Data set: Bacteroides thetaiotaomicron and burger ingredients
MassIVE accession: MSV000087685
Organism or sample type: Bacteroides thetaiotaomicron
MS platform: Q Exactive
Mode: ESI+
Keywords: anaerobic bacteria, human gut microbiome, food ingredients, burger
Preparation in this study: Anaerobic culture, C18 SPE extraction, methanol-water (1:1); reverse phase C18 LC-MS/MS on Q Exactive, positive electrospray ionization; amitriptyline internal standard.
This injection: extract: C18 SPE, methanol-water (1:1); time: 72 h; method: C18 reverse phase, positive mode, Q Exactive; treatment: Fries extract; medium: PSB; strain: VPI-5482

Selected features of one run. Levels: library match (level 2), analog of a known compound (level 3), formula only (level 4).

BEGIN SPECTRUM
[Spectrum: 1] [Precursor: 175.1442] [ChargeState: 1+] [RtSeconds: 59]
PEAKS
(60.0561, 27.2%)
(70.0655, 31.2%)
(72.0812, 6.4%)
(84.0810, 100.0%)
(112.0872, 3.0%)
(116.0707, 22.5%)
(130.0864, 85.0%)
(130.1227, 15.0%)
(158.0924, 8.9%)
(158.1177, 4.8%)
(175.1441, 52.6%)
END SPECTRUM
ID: The ion is C8H19N2O2+. Likely class: Carboxylic acids and derivatives.
Assigned peaks: 70.0655 C4H8N+ | 72.0812 C4H10N+ | 84.0810 C5H10N+ | 116.0707 C5H10NO2+ | 130.0864 C6H12NO2+ | 130.1227 C7H16NO+ | 158.1177 C8H16NO2+ | 175.1441 C8H19N2O2+ (precursor)

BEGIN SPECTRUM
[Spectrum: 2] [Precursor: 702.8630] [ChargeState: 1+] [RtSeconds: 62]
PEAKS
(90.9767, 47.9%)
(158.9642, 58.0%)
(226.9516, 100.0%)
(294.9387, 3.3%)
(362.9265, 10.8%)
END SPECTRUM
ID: No confident match or formula.

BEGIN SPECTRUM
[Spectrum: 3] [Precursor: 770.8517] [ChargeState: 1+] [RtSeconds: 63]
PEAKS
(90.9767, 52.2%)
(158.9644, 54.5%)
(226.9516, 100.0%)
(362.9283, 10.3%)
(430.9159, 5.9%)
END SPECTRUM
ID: Unknown.

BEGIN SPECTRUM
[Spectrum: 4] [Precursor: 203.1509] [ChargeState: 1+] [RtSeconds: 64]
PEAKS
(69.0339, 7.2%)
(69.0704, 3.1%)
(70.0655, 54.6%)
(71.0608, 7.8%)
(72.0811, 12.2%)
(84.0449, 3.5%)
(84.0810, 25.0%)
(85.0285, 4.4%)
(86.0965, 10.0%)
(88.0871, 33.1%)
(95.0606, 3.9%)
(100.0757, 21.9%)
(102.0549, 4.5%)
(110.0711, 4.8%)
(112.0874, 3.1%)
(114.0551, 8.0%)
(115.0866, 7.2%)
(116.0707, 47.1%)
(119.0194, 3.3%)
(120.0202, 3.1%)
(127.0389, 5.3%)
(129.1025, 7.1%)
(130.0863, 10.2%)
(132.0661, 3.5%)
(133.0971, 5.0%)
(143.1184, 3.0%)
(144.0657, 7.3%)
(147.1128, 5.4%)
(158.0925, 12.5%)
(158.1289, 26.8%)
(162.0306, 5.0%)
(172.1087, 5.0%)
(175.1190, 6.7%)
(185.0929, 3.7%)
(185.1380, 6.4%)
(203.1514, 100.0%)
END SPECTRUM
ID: C8H19N4O2+; most likely C8H18N4O2 as [M+H]+. No structure assigned.
Assigned peaks: 69.0339 C4H5O+ | 69.0704 C5H9+ | 70.0655 C4H8N+ | 71.0608 C3H7N2+ | 72.0811 C4H10N+ | 84.0449 C4H6NO+ | 84.0810 C5H10N+ | 85.0285 C4H5O2+ | 86.0965 C5H12N+ | 88.0871 C3H10N3+ | 95.0606 C5H7N2+ | 100.0757 C5H10NO+ | 102.0549 C4H8NO2+ | 110.0711 C5H8N3+ | 112.0874 C5H10N3+ | 114.0551 C5H8NO2+ | 115.0866 C5H11N2O+ | 116.0707 C5H10NO2+ | 129.1025 C6H13N2O+ | 130.0863 C6H12NO2+ | 133.0971 C5H13N2O2+ | 143.1184 C7H15N2O+ | 147.1128 C6H15N2O2+ | 158.0925 C6H12N3O2+ | 158.1289 C7H16N3O+ | 172.1087 C7H14N3O2+ | 175.1190 C6H15N4O2+ | 203.1514 C8H19N4O2+ (precursor)
Candidates for C8H18N4O2 [M+H]+, with the chance of each: Symmetric dimethylarginine, CN=C(NC)NCCCC(N)C(=O)O (20%) | something else (80%)

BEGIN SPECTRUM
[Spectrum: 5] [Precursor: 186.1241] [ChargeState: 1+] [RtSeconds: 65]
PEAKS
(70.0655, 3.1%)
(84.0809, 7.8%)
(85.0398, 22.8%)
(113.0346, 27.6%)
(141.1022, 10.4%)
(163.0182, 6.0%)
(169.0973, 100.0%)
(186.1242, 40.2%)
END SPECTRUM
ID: The ion is C8H16N3O2+.
Assigned peaks: 84.0809 C5H10N+ | 85.0398 C3H5N2O+ | 113.0346 C4H5N2O2+ | 141.1022 C7H13N2O+ | 169.0973 C8H13N2O2+ | 186.1242 C8H16N3O2+ (precursor)
Candidates for C8H15N3O2 [M+H]+, with the chance of each: NCCCCC1NC(=O)CNC1=O (34%) | something else (66%)

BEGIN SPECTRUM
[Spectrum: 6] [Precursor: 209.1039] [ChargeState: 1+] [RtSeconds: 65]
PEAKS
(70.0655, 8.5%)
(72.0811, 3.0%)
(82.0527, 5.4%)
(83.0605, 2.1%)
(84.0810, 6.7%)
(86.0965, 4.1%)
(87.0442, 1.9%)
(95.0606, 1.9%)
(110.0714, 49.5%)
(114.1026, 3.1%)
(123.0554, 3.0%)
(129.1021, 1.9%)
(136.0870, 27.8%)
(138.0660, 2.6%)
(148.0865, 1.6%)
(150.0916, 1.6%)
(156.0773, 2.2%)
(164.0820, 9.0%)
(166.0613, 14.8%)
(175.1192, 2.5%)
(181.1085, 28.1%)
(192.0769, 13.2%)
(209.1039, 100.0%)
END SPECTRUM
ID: The ion is C9H13N4O2+. Likely class: Carboxylic acids and derivatives.
Assigned peaks: 70.0655 C4H8N+ | 72.0811 C4H10N+ | 83.0605 C4H7N2+ | 84.0810 C5H10N+ | 110.0714 C5H8N3+ | 123.0554 C6H7N2O+ | 136.0870 C7H10N3+ | 138.0660 C6H8N3O+ | 156.0773 C6H10N3O2+ | 164.0820 C8H10N3O+ | 166.0613 C7H8N3O2+ | 181.1085 C8H13N4O+ | 192.0769 C9H10N3O2+ | 209.1039 C9H13N4O2+ (precursor)

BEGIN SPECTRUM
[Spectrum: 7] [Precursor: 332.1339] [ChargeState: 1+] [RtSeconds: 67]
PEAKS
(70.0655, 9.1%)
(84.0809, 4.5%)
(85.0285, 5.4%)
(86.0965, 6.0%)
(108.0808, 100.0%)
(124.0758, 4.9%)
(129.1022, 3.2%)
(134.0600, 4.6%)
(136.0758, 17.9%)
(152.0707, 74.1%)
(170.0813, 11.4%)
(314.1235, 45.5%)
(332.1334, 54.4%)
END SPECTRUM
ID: The ion is C14H22NO8+. Likely class: Pyridines and derivatives.
Assigned peaks: 70.0655 C4H8N+ | 84.0809 C5H10N+ | 85.0285 C4H5O2+ | 86.0965 C5H12N+ | 108.0808 C7H10N+ | 124.0758 C7H10NO+ | 134.0600 C8H8NO+ | 136.0758 C8H10NO+ | 152.0707 C8H10NO2+ | 170.0813 C8H12NO3+ | 314.1235 C14H20NO7+ | 332.1334 C14H22NO8+ (precursor)

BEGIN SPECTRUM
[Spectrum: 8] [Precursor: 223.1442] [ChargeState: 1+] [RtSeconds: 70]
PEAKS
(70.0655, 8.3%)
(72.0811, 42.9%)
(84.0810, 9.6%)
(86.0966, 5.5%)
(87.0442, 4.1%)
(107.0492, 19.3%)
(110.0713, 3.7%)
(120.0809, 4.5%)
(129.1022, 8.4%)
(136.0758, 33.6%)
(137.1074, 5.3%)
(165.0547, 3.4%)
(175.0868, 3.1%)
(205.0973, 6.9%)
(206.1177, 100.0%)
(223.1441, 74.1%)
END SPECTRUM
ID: The ion is C12H19N2O2+. Likely class: Benzene and substituted derivatives.
Assigned peaks: 70.0655 C4H8N+ | 72.0811 C4H10N+ | 84.0810 C5H10N+ | 86.0966 C5H12N+ | 87.0442 C4H7O2+ | 107.0492 C7H7O+ | 120.0809 C8H10N+ | 129.1022 C6H13N2O+ | 136.0758 C8H10NO+ | 137.1074 C8H13N2+ | 206.1177 C12H16NO2+ | 223.1441 C12H19N2O2+ (precursor)

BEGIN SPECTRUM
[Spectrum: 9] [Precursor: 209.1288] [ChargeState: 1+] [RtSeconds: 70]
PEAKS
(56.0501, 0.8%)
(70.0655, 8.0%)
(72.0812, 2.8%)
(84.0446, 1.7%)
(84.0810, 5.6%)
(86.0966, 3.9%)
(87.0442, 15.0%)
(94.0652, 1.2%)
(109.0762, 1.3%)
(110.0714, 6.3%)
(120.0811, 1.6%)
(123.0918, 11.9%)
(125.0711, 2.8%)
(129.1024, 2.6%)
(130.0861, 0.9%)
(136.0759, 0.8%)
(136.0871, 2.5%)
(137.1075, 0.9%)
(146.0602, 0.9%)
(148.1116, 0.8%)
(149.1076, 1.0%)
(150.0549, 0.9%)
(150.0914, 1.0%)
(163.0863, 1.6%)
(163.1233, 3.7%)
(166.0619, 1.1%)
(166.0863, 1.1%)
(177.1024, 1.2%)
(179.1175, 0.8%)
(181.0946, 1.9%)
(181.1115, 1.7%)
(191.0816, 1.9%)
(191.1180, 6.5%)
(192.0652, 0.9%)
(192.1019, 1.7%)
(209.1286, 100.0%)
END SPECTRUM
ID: The ion is C11H17N2O2+.
Assigned peaks: 56.0501 C3H6N+ | 70.0655 C4H8N+ | 72.0812 C4H10N+ | 84.0446 C4H6NO+ | 84.0810 C5H10N+ | 86.0966 C5H12N+ | 87.0442 C4H7O2+ | 94.0652 C6H8N+ | 109.0762 C6H9N2+ | 120.0811 C8H10N+ | 123.0918 C7H11N2+ | 125.0711 C6H9N2O+ | 129.1024 C6H13N2O+ | 130.0861 C6H12NO2+ | 136.0759 C8H10NO+ | 137.1075 C8H13N2+ | 146.0602 C9H8NO+ | 148.1116 C10H14N+ | 149.1076 C9H13N2+ | 150.0549 C8H8NO2+ | 150.0914 C9H12NO+ | 163.0863 C9H11N2O+ | 163.1233 C10H15N2+ | 166.0863 C9H12NO2+ | 177.1024 C10H13N2O+ | 179.1175 C10H15N2O+ | 191.1180 C11H15N2O+ | 192.1019 C11H14NO2+ | 209.1286 C11H17N2O2+ (precursor)

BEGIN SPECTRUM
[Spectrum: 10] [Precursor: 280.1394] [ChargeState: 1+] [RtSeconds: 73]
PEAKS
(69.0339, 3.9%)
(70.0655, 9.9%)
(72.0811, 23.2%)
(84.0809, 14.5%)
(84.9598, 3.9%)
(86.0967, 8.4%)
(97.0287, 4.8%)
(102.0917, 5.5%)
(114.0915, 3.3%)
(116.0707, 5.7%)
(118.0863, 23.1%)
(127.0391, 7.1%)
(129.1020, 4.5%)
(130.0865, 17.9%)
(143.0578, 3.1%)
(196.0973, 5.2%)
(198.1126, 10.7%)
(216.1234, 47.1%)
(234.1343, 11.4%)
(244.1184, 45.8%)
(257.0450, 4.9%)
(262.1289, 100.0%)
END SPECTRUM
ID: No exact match. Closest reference: a known compound, CC(C)(C)C(N)C(=O)OCC(=O)C(O)C(O)C(O)CO ([M+H]+ 294.1547), shifted by -14.0157 (-CH2). Formula C11H21NO7, [M+H]+. The formula is firmer than the structure.
Assigned peaks: 70.0655 C4H8N+ | 72.0811 C4H10N+ | 84.0809 C5H10N+ | 86.0967 C5H12N+ | 97.0287 C5H5O2+ | 102.0917 C5H12NO+ | 114.0915 C6H12NO+ | 118.0863 C5H12NO2+ | 130.0865 C6H12NO2+ | 196.0973 C10H14NO3+ | 198.1126 C10H16NO3+ | 216.1234 C10H18NO4+ | 234.1343 C10H20NO5+ | 244.1184 C11H18NO5+ | 262.1289 C11H20NO6+

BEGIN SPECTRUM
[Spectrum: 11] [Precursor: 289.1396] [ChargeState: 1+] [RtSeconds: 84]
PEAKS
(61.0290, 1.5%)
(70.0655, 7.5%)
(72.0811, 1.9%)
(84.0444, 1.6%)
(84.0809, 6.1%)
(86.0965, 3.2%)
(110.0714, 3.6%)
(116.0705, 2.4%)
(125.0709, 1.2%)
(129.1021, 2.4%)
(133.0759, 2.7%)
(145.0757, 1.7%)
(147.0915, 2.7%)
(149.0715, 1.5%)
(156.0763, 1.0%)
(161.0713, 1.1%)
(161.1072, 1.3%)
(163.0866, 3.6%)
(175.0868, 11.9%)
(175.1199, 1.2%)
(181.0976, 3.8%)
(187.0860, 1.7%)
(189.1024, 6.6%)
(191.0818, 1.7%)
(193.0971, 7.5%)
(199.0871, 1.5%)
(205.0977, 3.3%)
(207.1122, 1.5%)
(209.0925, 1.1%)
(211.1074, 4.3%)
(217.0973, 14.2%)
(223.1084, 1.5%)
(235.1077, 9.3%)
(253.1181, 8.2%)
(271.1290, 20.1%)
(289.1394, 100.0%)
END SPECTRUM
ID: C12H21N2O6+; most likely C12H20N2O6 as [M+H]+. No structure assigned. Likely class: Diazines.
Assigned peaks: 61.0290 C2H5O2+ | 70.0655 C4H8N+ | 72.0811 C4H10N+ | 84.0444 C4H6NO+ | 84.0809 C5H10N+ | 86.0965 C5H12N+ | 116.0705 C5H10NO2+ | 125.0709 C6H9N2O+ | 129.1021 C6H13N2O+ | 133.0759 C8H9N2+ | 145.0757 C9H9N2+ | 147.0915 C9H11N2+ | 149.0715 C8H9N2O+ | 161.0713 C9H9N2O+ | 161.1072 C10H13N2+ | 163.0866 C9H11N2O+ | 175.0868 C10H11N2O+ | 181.0976 C9H13N2O2+ | 187.0860 C11H11N2O+ | 189.1024 C11H13N2O+ | 191.0818 C10H11N2O2+ | 193.0971 C10H13N2O2+ | 199.0871 C12H11N2O+ | 205.0977 C11H13N2O2+ | 207.1122 C11H15N2O2+ | 209.0925 C10H13N2O3+ | 211.1074 C10H15N2O3+ | 217.0973 C12H13N2O2+ | 223.1084 C11H15N2O3+ | 235.1077 C12H15N2O3+ | 253.1181 C12H17N2O4+ | 271.1290 C12H19N2O5+ | 289.1394 C12H21N2O6+ (precursor)
Candidates for C12H20N2O6 [M+H]+, with the chance of each: 4-[6-(2,3,4-trihydroxybutyl)pyrazin-2-yl]butane-1,2,3-triol, OCC(O)C(O)Cc1cncc(CC(O)C(O)CO)n1 (9%) | 4-[5-(2,3,4-trihydroxybutyl)pyrazin-2-yl]butane-1,2,3-triol, OCC(O)C(O)Cc1cnc(CC(O)C(O)CO)cn1 (in silico) (8%) | 1-[5-(3,4-dihydroxybutyl)pyrazin-2-yl]butane-1,2,3,4-tetrol, OCC(O)CCc1cnc(C(O)C(O)C(O)CO)cn1 (4%) | something else (79%)

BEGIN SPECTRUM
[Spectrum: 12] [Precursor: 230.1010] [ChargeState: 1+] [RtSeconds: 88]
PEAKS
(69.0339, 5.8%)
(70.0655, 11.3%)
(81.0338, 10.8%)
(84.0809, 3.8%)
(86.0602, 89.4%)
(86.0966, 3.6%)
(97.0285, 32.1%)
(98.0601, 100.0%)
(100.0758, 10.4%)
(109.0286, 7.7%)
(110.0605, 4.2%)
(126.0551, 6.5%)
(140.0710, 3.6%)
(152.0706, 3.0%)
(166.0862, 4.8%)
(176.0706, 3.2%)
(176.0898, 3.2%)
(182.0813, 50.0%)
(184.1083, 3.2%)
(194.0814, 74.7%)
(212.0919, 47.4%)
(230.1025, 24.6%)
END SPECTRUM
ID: The ion is C10H16NO5+.
Assigned peaks: 69.0339 C4H5O+ | 70.0655 C4H8N+ | 81.0338 C5H5O+ | 86.0602 C4H8NO+ | 97.0285 C5H5O2+ | 98.0601 C5H8NO+ | 100.0758 C5H10NO+ | 109.0286 C6H5O2+ | 110.0605 C6H8NO+ | 126.0551 C6H8NO2+ | 166.0862 C9H12NO2+ | 182.0813 C9H12NO3+ | 194.0814 C10H12NO3+ | 212.0919 C10H14NO4+ | 230.1025 C10H16NO5+ (precursor)

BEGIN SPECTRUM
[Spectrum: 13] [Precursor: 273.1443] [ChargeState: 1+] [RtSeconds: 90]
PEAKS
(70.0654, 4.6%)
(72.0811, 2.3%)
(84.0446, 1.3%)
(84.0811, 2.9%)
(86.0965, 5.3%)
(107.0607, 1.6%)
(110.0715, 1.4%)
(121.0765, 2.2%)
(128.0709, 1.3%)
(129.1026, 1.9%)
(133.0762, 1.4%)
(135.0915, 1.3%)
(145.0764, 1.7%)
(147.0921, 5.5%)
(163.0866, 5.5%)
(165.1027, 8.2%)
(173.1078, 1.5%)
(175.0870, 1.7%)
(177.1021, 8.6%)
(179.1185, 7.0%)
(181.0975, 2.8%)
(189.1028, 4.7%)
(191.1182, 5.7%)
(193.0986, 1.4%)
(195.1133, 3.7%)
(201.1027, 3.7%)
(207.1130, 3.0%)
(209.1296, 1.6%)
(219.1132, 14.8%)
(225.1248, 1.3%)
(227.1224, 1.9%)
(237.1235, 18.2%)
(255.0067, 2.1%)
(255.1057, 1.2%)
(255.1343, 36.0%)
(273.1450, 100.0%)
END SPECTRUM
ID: C12H21N2O5+; most likely C12H20N2O5 as [M+H]+. No structure assigned. Likely class: Diazines.
Assigned peaks: 70.0654 C4H8N+ | 72.0811 C4H10N+ | 84.0811 C5H10N+ | 86.0965 C5H12N+ | 107.0607 C6H7N2+ | 121.0765 C7H9N2+ | 129.1026 C6H13N2O+ | 145.0764 C9H9N2+ | 147.0921 C9H11N2+ | 163.0866 C9H11N2O+ | 165.1027 C9H13N2O+ | 173.1078 C11H13N2+ | 175.0870 C10H11N2O+ | 177.1021 C10H13N2O+ | 179.1185 C10H15N2O+ | 181.0975 C9H13N2O2+ | 189.1028 C11H13N2O+ | 191.1182 C11H15N2O+ | 195.1133 C10H15N2O2+ | 201.1027 C12H13N2O+ | 207.1130 C11H15N2O2+ | 209.1296 C11H17N2O2+ | 219.1132 C12H15N2O2+ | 237.1235 C12H17N2O3+ | 255.1343 C12H19N2O4+ | 273.1450 C12H21N2O5+ (precursor)
Candidates for C12H20N2O5 [M+H]+, with the chance of each: 4-[5-(3,4-dihydroxybutyl)pyrazin-2-yl]butane-1,2,3-triol, OCC(O)CCc1cnc(CC(O)C(O)CO)cn1 (22%) | 1-[6-(4-hydroxybutyl)pyrazin-2-yl]butane-1,2,3,4-tetrol, OCCCCc1cncc(C(O)C(O)C(O)CO)n1 (6%) | 4-[6-(2,3-dihydroxybutyl)pyrazin-2-yl]butane-1,2,3-triol, CC(O)C(O)Cc1cncc(CC(O)C(O)CO)n1 (4%) | 4-[5-(2,3-dihydroxybutyl)pyrazin-2-yl]butane-1,2,3-triol, CC(O)C(O)Cc1cnc(CC(O)C(O)CO)cn1 (3%) | something else (65%)

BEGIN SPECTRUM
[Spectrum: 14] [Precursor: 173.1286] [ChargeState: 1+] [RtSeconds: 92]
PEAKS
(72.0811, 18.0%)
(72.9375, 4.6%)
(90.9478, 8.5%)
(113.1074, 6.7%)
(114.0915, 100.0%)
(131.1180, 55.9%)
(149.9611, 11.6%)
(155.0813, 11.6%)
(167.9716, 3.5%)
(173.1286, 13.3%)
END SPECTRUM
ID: [M+H]+ of N-(4-acetamidobutyl)acetamide (C8H16N2O2); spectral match. CC(=O)NCCCCNC(C)=O. (Organic acids and derivatives > Carboxylic acids and derivatives).
Assigned peaks: 72.0811 C4H10N+ | 113.1074 C6H13N2+ | 114.0915 C6H12NO+ (*CCCCNC(C)=O) | 131.1180 C6H15N2O+ | 173.1286 C8H17N2O2+ (precursor)

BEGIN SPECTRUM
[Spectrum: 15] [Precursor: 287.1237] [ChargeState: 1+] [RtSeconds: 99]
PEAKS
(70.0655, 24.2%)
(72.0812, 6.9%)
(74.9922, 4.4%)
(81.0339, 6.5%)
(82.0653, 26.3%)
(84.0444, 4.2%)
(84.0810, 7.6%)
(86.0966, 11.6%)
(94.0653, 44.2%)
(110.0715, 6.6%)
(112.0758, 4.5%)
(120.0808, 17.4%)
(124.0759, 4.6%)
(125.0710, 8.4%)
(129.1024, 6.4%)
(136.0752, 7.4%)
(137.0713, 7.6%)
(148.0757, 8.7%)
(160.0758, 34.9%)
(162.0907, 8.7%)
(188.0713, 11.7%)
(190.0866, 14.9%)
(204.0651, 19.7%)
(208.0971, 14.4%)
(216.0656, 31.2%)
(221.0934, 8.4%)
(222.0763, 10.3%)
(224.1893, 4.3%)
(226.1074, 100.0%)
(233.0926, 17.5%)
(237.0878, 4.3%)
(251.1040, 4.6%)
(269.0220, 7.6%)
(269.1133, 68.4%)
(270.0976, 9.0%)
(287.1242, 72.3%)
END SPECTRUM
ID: C12H19N2O6+; most likely C12H18N2O6 as [M+H]+. No structure assigned.
Assigned peaks: 70.0655 C4H8N+ | 72.0812 C4H10N+ | 81.0339 C5H5O+ | 82.0653 C5H8N+ | 84.0444 C4H6NO+ | 84.0810 C5H10N+ | 86.0966 C5H12N+ | 94.0653 C6H8N+ | 112.0758 C6H10NO+ | 120.0808 C8H10N+ | 124.0759 C7H10NO+ | 125.0710 C6H9N2O+ | 129.1024 C6H13N2O+ | 136.0752 C8H10NO+ | 137.0713 C7H9N2O+ | 148.0757 C9H10NO+ | 160.0758 C10H10NO+ | 162.0907 C10H12NO+ | 188.0713 C11H10NO2+ | 190.0866 C11H12NO2+ | 204.0651 C11H10NO3+ | 208.0971 C11H14NO3+ | 216.0656 C12H10NO3+ | 222.0763 C11H12NO4+ | 226.1074 C11H16NO4+ | 233.0926 C12H13N2O3+ | 237.0878 C11H13N2O4+ | 251.1040 C12H15N2O4+ | 269.1133 C12H17N2O5+ | 270.0976 C12H16NO6+ | 287.1242 C12H19N2O6+ (precursor)

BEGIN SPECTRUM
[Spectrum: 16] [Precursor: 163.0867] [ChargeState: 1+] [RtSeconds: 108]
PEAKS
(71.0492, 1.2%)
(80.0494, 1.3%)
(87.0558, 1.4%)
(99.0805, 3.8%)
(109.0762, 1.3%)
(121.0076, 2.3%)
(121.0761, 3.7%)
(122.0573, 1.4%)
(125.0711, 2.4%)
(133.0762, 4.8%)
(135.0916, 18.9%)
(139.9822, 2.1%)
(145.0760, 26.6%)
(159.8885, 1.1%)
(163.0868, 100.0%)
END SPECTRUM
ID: The ion is C9H11N2O+. May be an in-source fragment.
Assigned peaks: 71.0492 C4H7O+ | 80.0494 C5H6N+ | 87.0558 C3H7N2O+ | 109.0762 C6H9N2+ | 121.0761 C7H9N2+ | 125.0711 C6H9N2O+ | 133.0762 C8H9N2+ | 135.0916 C8H11N2+ | 145.0760 C9H9N2+ | 163.0868 C9H11N2O+ (precursor)

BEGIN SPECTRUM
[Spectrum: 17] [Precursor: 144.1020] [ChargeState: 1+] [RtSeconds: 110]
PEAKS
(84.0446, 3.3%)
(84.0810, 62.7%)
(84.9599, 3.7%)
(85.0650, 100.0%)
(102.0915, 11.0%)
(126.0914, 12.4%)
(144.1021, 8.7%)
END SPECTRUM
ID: The ion is C7H14NO2+.
Assigned peaks: 84.0810 C5H10N+ | 85.0650 C5H9O+ | 102.0915 C5H12NO+ | 126.0914 C7H12NO+ | 144.1021 C7H14NO2+ (precursor)

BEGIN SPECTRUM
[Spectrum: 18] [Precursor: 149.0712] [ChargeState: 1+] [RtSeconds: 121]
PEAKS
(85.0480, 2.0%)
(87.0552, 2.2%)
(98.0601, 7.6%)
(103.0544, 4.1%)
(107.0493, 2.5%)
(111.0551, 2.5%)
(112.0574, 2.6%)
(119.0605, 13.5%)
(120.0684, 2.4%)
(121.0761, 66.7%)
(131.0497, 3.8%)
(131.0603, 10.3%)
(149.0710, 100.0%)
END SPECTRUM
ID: The ion is C8H9N2O+.
Assigned peaks: 119.0605 C7H7N2+ | 121.0761 C7H9N2+ | 131.0603 C8H7N2+ | 149.0710 C8H9N2O+ (precursor)
